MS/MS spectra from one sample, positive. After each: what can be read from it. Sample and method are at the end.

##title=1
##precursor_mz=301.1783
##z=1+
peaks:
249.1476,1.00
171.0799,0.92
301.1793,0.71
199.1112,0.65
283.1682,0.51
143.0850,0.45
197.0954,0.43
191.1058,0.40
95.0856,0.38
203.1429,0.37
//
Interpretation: Composition C19H25O3+; not identified further. Confidence 1.00. Retention 479 s.
Peaks:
95.0856: C7H11+
143.0850: C11H11+
171.0799: C12H11O+
191.1058: C12H15O2+
197.0954: C14H13O+
199.1112: C14H15O+
203.1429: C14H19O+ (loss of C5H6O2)
249.1476: C15H21O3+ (loss of C4H4)
283.1682: C19H23O2+ (loss of H2O)
301.1793: C19H25O3+ (precursor)

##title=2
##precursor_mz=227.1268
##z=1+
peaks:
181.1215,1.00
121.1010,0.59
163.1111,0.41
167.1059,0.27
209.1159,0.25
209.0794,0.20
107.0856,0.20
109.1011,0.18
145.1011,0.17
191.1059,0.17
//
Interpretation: Ion C12H19O4+, likely [M+H]+ of C12H18O4; structure open. Confidence 0.93. Retention 479 s.
Peaks:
107.0856: C8H11+
109.1011: C8H13+
121.1010: C9H13+
145.1011: C11H13+ (loss of CH6O4)
163.1111: C11H15O+ (loss of CH2O2 + H2O)
167.1059: C10H15O2+ (loss of C2H4O2)
181.1215: C11H17O2+ (loss of CH2O2)
191.1059: C12H15O2+ (loss of 2 H2O)

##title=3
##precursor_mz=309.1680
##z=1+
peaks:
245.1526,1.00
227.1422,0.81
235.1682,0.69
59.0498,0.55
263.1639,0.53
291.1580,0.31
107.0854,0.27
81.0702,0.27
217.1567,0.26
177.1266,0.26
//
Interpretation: Ion C17H25O5+, likely [M+H]+ of C17H24O5; structure open. Confidence 0.74. Retention 475 s.
Peaks:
59.0498: C3H7O+
81.0702: C6H9+
107.0854: C8H11+
177.1266: C12H17O+
227.1422: C16H19O+ (loss of CH6O4)
235.1682: C15H23O2+ (loss of C2H2O3)
245.1526: C16H21O2+ (loss of CH2O2 + H2O)
263.1639: C16H23O3+ (loss of CH2O2)
291.1580: C17H23O4+ (loss of H2O)

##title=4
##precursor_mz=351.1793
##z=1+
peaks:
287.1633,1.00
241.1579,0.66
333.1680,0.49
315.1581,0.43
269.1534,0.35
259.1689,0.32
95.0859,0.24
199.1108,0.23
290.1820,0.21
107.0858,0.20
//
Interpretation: Ion C19H27O6+, likely [M+H]+ of C19H26O6; structure open. Confidence 0.94. Retention 482 s.
Peaks:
95.0859: C7H11+
107.0858: C8H11+
199.1108: C14H15O+
241.1579: C17H21O+
259.1689: C17H23O2+ (loss of C2H4O4)
269.1534: C18H21O2+ (loss of CH6O4)
287.1633: C18H23O3+ (loss of CH2O2 + H2O)
315.1581: C19H23O4+ (loss of 2 H2O)
333.1680: C19H25O5+ (loss of H2O)

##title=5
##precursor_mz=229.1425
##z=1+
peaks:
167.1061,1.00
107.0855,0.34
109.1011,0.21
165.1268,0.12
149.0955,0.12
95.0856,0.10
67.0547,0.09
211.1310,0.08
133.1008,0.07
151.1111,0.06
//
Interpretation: Ion C12H21O4+, likely [M+H]+ of C12H20O4; structure open. Confidence 0.97. Retention 476 s.
Peaks:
67.0547: C5H7+
95.0856: C7H11+
107.0855: C8H11+
109.1011: C8H13+
133.1008: C10H13+ (loss of C2H8O4)
149.0955: C10H13O+ (loss of C2H8O3)
151.1111: C10H15O+ (loss of C2H6O3)
165.1268: C11H17O+ (loss of CH2O2 + H2O)
167.1061: C10H15O2+ (loss of C2H6O2)

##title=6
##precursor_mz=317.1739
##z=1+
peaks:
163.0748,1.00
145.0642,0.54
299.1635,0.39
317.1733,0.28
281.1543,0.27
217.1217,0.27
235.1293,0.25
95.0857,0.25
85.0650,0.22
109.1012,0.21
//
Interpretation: Composition C19H25O4+; not identified further. Confidence 0.97. Retention 480 s.
Peaks:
85.0650: C5H9O+
95.0857: C7H11+
109.1012: C8H13+
145.0642: C10H9O+
163.0748: C10H11O2+
217.1217: C14H17O2+
281.1543: C19H21O2+ (loss of 2 H2O)
299.1635: C19H23O3+ (loss of H2O)
317.1733: C19H25O4+ (precursor)

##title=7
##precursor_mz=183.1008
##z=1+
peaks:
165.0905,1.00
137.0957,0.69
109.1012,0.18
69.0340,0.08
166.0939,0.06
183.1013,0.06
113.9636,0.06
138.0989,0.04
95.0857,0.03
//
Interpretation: Ion C10H15O3+, likely [M+H]+ of C10H14O3; structure open. Confidence 0.94. Retention 475 s.
Peaks:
69.0340: C4H5O+
109.1012: C8H13+ (loss of C2H2O3)
137.0957: C9H13O+ (loss of CH2O2)
165.0905: C10H13O2+ (loss of H2O)
183.1013: C10H15O3+ (precursor)

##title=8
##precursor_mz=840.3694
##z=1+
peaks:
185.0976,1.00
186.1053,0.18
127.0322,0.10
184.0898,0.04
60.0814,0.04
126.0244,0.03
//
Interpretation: No annotation. Retention 476 s.

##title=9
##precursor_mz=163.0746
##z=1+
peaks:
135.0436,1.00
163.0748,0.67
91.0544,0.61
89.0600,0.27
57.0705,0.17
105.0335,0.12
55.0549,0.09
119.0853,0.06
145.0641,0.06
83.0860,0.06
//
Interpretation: Composition C10H11O2+; not identified further. Confidence 1.00. Retention 478 s.
Peaks:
55.0549: C4H7+
91.0544: C7H7+ (loss of C3H4O2)
105.0335: C7H5O+ (loss of C3H6O)
119.0853: C9H11+ (loss of CO2)
135.0436: C8H7O2+ (loss of C2H4)
145.0641: C10H9O+ (loss of H2O)
163.0748: C10H11O2+ (precursor)

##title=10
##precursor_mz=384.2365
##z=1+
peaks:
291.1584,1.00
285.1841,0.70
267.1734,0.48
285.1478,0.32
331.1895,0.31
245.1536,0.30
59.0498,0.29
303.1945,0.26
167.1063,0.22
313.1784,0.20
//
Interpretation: Ion C20H34NO6+, likely [M+NH4]+ of C20H30O6; structure open. Confidence 0.93. Retention 479 s.
Peaks:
59.0498: C3H7O+
167.1063: C10H15O2+
267.1734: C19H23O+
285.1478: C18H21O3+ (loss of C2H13NO3)
285.1841: C19H25O2+ (loss of CH9NO4)
291.1584: C17H23O4+ (loss of C3H11NO2)
303.1945: C19H27O3+ (loss of CH7NO3)
313.1784: C20H25O3+ (loss of H9NO3)
331.1895: C20H27O4+ (loss of 2 H2O + NH3)

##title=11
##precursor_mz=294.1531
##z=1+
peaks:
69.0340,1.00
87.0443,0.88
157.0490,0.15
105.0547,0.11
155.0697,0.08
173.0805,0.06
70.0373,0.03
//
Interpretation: Ion C12H24NO7+, likely [M+NH4]+ of C12H20O7; structure open. Confidence 0.99. Retention 480 s.
Peaks:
69.0340: C4H5O+
87.0443: C4H7O2+
105.0547: C4H9O3+
155.0697: C8H11O3+
157.0490: C7H9O4+
173.0805: C8H13O4+
Chance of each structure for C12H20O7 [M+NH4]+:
3R-[3R-(3R-Hydroxybutyryloxy)-butyryloxy)buteric acid, CC(O)CC(=O)OC(C)CC(=O)OC(C)CC(=O)O: 0.36
2-[3-(4-hydroxybutanoyloxy)butanoyloxy]butanoic acid, CCC(OC(=O)CC(C)OC(=O)CCCO)C(=O)O: 0.11
CCOC(=O)COC(=O)CC(C)OC(=O)CC(C)O: 0.04
none of these: 0.49

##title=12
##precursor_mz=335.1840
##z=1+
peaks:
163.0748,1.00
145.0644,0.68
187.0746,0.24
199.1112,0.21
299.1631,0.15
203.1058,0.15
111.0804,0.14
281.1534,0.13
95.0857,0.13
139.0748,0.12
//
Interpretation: Composition C19H27O5+; not identified further. Confidence 0.99. Retention 481 s.
Peaks:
95.0857: C7H11+
111.0804: C7H11O+
139.0748: C8H11O2+
145.0644: C10H9O+
163.0748: C10H11O2+
187.0746: C12H11O2+
199.1112: C14H15O+
203.1058: C13H15O2+
281.1534: C19H21O2+ (loss of 3 H2O)
299.1631: C19H23O3+ (loss of 2 H2O)

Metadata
The study covers: Bacteria, Fungi
Acquired on: Q Exactive Plus
Material: building material coupon swab
Setting: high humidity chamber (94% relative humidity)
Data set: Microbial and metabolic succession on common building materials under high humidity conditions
Keywords: metabolomics, built environment
MassIVE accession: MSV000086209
